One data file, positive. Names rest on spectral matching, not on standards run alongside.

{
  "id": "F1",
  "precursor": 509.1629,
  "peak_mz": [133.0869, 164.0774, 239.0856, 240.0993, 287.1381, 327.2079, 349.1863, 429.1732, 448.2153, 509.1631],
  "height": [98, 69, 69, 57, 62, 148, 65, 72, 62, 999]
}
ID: Unknown. It comes off at 2.4 min.

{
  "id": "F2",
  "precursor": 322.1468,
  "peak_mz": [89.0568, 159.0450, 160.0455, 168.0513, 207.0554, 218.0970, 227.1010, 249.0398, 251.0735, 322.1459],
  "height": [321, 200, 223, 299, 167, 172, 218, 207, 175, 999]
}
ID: Unknown. It comes off at 3.1 min.

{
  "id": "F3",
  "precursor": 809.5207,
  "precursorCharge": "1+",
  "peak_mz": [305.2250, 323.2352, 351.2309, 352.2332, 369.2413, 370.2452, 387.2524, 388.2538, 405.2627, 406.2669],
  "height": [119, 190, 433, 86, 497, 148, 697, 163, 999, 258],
  "assignment": ["C23H29+", "C23H31O+", "C24H31O2+", "", "C24H33O3+", "", "C24H35O4+", "", "C24H37O5+", ""]
}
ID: The ion is C48H73O10+. Likely class: Steroids and steroid derivatives. It comes off at 4.2 min.

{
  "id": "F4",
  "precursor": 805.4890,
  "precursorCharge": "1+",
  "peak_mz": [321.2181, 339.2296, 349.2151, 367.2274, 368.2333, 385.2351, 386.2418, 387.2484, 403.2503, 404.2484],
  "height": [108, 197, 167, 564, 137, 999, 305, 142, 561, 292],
  "assignment": ["C23H29O+", "C23H31O2+", "C24H29O2+", "C17H35O8+", "", "C24H33O4+", "C24H34O4+•", "C24H35O4+", "", "C31H32+•"]
}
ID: The ion is C48H69O10+. It comes off at 4.3 min.

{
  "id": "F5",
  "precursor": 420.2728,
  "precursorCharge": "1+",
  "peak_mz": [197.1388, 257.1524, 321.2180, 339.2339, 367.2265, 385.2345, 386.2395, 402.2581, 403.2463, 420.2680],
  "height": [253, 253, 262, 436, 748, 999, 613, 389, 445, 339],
  "assignment": ["", "C17H21O2+ (C7H17NO3 lost)", "C23H29O+ (CH9NO4 lost)", "", "C24H31O3+ (2 H2O + NH3 lost)", "C24H33O4+ (H2O + NH3 lost)", "C24H34O4+•", "C24H36NO4+ (H2O lost)", "C24H35O5+ (NH3 lost)", "C24H38NO5+ (precursor)"]
}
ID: The ion is C24H38NO5+. Likely class: Steroids and steroid derivatives. It comes off at 4.3 min.
Ranked candidates for C24H34O5 [M+NH4]+: Dehydrocholic acid, CC(CCC(=O)O)C1CCC2C3C(=O)CC4CC(=O)CCC4(C)C3CC(=O)C12C (0.20); CC(CCC(=O)O)C1CCC2C3CC(=O)C4CC(=O)CCC4(C)C3CC(=O)C12C (0.08); 3,12,15-Trioxo-5beta-cholan-24-oic Acid, CC(CCC(=O)O)C1CC(=O)C2C3CCC4CC(=O)CCC4(C)C3CC(=O)C12C (0.07); other (0.65)

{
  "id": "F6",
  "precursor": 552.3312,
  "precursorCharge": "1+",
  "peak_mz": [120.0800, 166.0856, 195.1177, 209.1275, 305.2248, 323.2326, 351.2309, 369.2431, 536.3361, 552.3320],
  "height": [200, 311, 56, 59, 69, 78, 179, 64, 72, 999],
  "assignment": ["C8H10N+", "C9H12NO2+", "", "", "C23H29+", "C23H31O+", "C24H31O2+", "C27H31N+•", "", "C33H46NO6+ (precursor)"]
}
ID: C33H46NO6+; most likely C33H45NO6 as [M+H]+. No structure assigned. Likely class: Steroids and steroid derivatives. It comes off at 4.6 min.
Ranked candidates for C33H45NO6 [M+H]+: CC(CCC(=O)NC(Cc1ccccc1)C(=O)O)C1CCC2C3C(=O)CC4CC(O)CCC4(C)C3CC(=O)C12C (in silico) (0.20); other (0.80)

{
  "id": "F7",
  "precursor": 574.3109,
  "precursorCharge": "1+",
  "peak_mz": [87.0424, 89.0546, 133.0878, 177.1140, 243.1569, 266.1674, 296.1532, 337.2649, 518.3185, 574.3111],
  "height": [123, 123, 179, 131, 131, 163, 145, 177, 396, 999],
  "assignment": ["C4H7O2+", "", "", "", "C13H23O4+", "", "", "", "", "C33H45NNaO6+ (precursor)"]
}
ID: C33H45NNaO6+; most likely C33H45NO6 as [M+Na]+. No structure assigned. Likely class: Steroids and steroid derivatives. Another ion of the same compound would help confirm this. It comes off at 4.6 min.

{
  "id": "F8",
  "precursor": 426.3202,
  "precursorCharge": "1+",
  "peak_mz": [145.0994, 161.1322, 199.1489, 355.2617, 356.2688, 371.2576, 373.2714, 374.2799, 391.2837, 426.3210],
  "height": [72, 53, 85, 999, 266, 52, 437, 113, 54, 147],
  "assignment": ["C11H13+", "C12H17+", "", "C24H35O2+ (H9NO3 lost)", "C24H36O2+•", "", "C24H37O3+ (2 H2O + NH3 lost)", "C24H38O3+•", "C24H39O4+ (H2O + NH3 lost)", "C24H44NO5+ (precursor)"]
}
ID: [M+NH4]+ of C24H40O5. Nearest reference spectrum cholic acid, CC(CCC(=O)O)C1CCC2C3C(O)CC4CC(O)CCC4(C)C3CC(O)C12C; the fit is partial, so an isomer is as likely. Belongs to Lipids and lipid-like molecules > Steroids and steroid derivatives. It comes off at 4.7 min.

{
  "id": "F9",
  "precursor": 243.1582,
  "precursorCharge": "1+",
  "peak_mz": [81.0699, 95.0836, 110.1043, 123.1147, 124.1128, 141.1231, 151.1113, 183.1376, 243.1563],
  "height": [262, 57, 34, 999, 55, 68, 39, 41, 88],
  "assignment": ["C6H9+ (C7H14O4 lost)", "C7H11+ (C6H12O4 lost)", "", "C9H15+ (C4H8O4 lost)", "", "", "", "C11H19O2+ (C2H4O2 lost)", "C13H23O4+ (precursor)"]
}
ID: C13H23O4+; most likely C13H22O4 as [M+H]+. No structure assigned. It comes off at 5.0 min.

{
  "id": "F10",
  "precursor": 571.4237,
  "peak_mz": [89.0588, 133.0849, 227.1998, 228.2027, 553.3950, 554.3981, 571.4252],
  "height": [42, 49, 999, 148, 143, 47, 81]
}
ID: Unknown. It comes off at 6.3 min.

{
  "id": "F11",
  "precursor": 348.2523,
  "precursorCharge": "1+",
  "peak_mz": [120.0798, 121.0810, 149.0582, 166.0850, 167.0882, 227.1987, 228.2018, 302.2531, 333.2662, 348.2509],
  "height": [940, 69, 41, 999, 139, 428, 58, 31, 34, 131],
  "assignment": ["C8H10N+", "", "C9H9O2+ (C12H25NO lost)", "C9H12NO2+ (C12H22O lost)", "", "C14H27O2+ (C7H7NO lost)", "", "", "", "C21H34NO3+ (precursor)"]
}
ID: The ion is C21H34NO3+. Likely class: Carboxylic acids and derivatives. It comes off at 6.4 min.

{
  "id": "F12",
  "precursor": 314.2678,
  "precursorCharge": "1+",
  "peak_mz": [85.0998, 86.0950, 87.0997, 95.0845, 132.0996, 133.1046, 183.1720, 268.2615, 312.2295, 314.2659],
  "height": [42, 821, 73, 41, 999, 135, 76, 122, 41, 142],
  "assignment": ["C6H13+", "C5H12N+", "", "C7H11+", "C6H14NO2+ (C12H22O lost)", "", "C12H23O+ (C6H13NO2 lost)", "C17H34NO+ (CH2O2 lost)", "", "C18H36NO3+ (precursor)"]
}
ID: C18H36NO3+; most likely C18H35NO3 as [M+H]+. No structure assigned. Likely class: Carboxylic acids and derivatives. It comes off at 6.4 min.
Ranked candidates for C18H35NO3 [M+H]+: 2-(dodecanoylamino)-4-methylpentanoic acid, CCCCCCCCCCCC(=O)NC(CC(C)C)C(=O)O (0.30); other (0.70)

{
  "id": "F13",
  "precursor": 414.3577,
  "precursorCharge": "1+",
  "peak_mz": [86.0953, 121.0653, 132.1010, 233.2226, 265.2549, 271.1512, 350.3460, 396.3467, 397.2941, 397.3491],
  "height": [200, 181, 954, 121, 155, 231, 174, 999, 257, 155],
  "assignment": ["C5H12N+", "", "C6H14NO2+", "", "", "", "", "C24H46NO3+ (H2O lost)", "", ""]
}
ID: The ion is C24H48NO4+. It comes off at 6.6 min.

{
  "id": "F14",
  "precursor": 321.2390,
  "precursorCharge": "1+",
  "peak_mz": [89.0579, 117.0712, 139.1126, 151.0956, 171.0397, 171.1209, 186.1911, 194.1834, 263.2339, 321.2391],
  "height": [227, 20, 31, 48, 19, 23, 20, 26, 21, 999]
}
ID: The ion is C18H34NaO3+. Another ion of the same compound would help confirm this. It comes off at 6.7 min.

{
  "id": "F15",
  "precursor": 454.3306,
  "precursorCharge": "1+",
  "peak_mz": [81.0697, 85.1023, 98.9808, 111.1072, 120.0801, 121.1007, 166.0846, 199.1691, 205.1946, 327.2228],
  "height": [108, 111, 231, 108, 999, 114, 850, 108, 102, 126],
  "assignment": ["C6H9+", "", "", "", "C8H10N+", "C9H13+", "C9H12NO2+", "C12H23O2+", "C15H25+", ""]
}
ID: C29H44NO3+; most likely C29H43NO3 as [M+H]+. No structure assigned. Likely class: Carboxylic acids and derivatives. It comes off at 7.5 min.

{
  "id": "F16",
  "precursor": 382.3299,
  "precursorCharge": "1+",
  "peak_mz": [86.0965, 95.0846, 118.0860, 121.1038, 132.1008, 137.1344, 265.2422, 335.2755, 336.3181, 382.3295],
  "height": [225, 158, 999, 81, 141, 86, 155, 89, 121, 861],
  "assignment": ["C5H12N+", "C7H11+", "C5H12NO2+", "", "C6H14NO2+", "", "", "", "", "C23H44NO3+ (precursor)"]
}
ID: C23H44NO3+; most likely C23H43NO3 as [M+H]+. No structure assigned. Likely class: Carboxylic acids and derivatives. It comes off at 7.5 min.

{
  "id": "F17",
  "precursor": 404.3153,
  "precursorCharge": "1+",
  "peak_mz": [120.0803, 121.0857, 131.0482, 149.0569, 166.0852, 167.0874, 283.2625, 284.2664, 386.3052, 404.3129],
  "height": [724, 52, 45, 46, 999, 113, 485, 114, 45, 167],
  "assignment": ["C8H10N+", "", "", "", "C9H12NO2+", "", "C18H35O2+ (C7H7NO lost)", "", "", "C25H42NO3+ (precursor)"]
}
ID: [M+H]+ of C25H41NO3. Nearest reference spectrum Phe-C16:0, C(CCCCCCCCCCCCCC)C(=O)NC(Cc1ccccc1)C(=O)O; the fit is partial, so an isomer is as likely. The spectrum does not place double bonds or branches. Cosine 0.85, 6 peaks. It comes off at 7.5 min.

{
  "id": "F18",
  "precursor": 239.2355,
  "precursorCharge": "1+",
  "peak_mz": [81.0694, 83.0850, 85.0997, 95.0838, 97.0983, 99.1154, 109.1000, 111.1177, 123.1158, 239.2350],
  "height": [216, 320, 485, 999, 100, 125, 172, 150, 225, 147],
  "assignment": ["C6H9+ (C10H22O lost)", "C6H11+ (C10H20O lost)", "C6H13+ (C10H18O lost)", "C7H11+ (C9H20O lost)", "", "C7H15+ (C9H16O lost)", "C8H13+ (C8H18O lost)", "", "C9H15+ (C7H16O lost)", "C16H31O+ (precursor)"]
}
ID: The ion is C16H31O+. Likely class: Fatty Acyls. It comes off at 7.6 min.

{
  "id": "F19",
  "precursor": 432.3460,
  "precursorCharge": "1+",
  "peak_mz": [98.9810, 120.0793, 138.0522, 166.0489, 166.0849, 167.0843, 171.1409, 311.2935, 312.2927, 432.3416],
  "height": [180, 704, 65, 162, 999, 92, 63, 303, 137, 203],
  "assignment": ["", "C8H10N+", "", "C8H8NO3+", "C9H12NO2+", "", "", "", "", "C27H46NO3+ (precursor)"]
}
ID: C27H45NO3, [M+H]+: CCCCCCCCCCCCCCCCCC(=O)NC(Cc1ccccc1)C(=O)O or an isomer (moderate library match). Chain, branch and double-bond positions are not determined. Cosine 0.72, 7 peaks. It comes off at 8.0 min.

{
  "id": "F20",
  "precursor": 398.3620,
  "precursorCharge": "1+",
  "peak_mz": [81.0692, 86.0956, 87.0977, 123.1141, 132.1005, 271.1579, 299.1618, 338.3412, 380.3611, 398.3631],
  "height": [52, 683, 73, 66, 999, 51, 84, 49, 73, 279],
  "assignment": ["C6H9+", "C5H12N+", "", "", "C6H14NO2+", "", "", "C22H44NO+ (C2H4O2 lost)", "", "C24H48NO3+ (precursor)"]
}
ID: C24H48NO3+; most likely C24H47NO3 as [M+H]+. No structure assigned. Likely class: Carboxylic acids and derivatives. It comes off at 8.1 min.
Ranked candidates for C24H47NO3 [M+H]+: 4-methyl-2-(octadecanoylamino)pentanoic acid, CCCCCCCCCCCCCCCCCC(=O)NC(CC(C)C)C(=O)O (0.35); 3-methyl-2-(octadecanoylamino)pentanoic acid, CCCCCCCCCCCCCCCCCC(=O)NC(C(=O)O)C(C)CC (0.05); other (0.60)

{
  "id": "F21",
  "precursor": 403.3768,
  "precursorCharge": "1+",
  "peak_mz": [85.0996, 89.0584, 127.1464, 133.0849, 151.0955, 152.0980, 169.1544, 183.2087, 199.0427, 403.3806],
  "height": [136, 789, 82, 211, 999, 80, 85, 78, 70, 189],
  "assignment": ["C6H13+", "", "C9H19+", "", "C6H15O4+", "", "", "C13H27+", "", ""]
}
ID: C24H51O4+; most likely C24H50O4 as [M+H]+. No structure assigned. Likely class: Organooxygen compounds. It comes off at 8.6 min.
Ranked candidates for C24H50O4 [M+H]+: 2-[2-(2-octadecoxyethoxy)ethoxy]ethanol, CCCCCCCCCCCCCCCCCCOCCOCCOCCO (0.47); other (0.53)

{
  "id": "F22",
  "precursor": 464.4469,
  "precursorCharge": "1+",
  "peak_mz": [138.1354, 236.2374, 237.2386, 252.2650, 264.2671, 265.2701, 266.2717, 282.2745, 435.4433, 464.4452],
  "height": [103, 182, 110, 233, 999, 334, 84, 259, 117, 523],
  "assignment": ["", "", "", "C17H34N+", "C18H34N+", "", "", "", "", "C30H58NO2+ (precursor)"]
}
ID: Ion formula probably C30H58NO2+. Likely class: Sphingolipids. It comes off at 8.8 min.

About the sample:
Source: Homo sapiens
MS platform: maXis impact HD
Method: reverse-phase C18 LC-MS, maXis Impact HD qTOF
Material: stool (fecal swab)
Extract: 90% ethanol-water
Study: American Gut Phase 1 - Metabolomics
